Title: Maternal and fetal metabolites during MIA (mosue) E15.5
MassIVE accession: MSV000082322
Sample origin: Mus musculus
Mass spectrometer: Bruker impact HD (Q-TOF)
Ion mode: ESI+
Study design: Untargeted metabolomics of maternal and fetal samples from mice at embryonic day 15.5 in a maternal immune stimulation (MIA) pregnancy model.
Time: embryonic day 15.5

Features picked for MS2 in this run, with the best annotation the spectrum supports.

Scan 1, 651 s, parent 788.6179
184.074/100 C5H15NO4P+
788.618/50 C44H87NO8P+ precursor
605.552/36 C39H73O4+
606.558/23
603.537/18 C39H71O4+
786.591/13
785.576/12
185.076/11
124.998/7
83.087/6
339.295/5
784.569/4
Call: phosphatidylcholine; PC 36:1; C44H86NO8P; [M+H]+.

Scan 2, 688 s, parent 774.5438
774.544/100 C45H77NO7P+ precursor
385.273/90
390.277/42
633.523/28
771.514/23
634.530/17
386.278/16
770.520/16
305.283/11 C21H37O+
133.102/11 C10H13+
772.528/10
184.072/10 C5H15NO4P+
727.494/8
508.275/8
Call: Ion formula C45H77NO7P+; adduct and structure open. Estimated probability 0.97.

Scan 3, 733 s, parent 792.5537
651.535/100 C43H71O4+
792.554/63 C45H79NO8P+ precursor
652.537/40
605.561/15
341.304/14 C21H41O3+
789.626/12
790.548/10
184.073/9 C5H15NO4P+
653.558/8
267.273/8
789.057/8
606.551/7
604.535/6
789.558/6
Call: Ion formula C45H79NO8P+; adduct and structure open. Likely class: Glycerophospholipids. Estimated probability 0.99.

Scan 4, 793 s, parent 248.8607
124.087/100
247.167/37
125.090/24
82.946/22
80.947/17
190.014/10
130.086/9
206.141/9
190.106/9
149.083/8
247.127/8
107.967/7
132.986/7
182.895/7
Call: No confident match or formula.

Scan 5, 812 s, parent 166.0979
166.097/100 C8H12N3O+ precursor
125.084/36
124.087/34 C6H10N3+
148.087/21 C8H10N3+
120.079/12
80.950/10
82.942/10
122.857/9
123.092/9 C7H11N2+
108.040/5
Call: Ion C8H12N3O+, likely [M+H]+ of C8H11N3O; structure open. Estimated probability 0.94.
Chance of each structure for C8H11N3O [M+H]+: N-(4,6-dimethylpyrimidin-2-yl)acetamide, CC(=O)Nc1nc(C)cc(C)n1 (18%); not listed (82%)
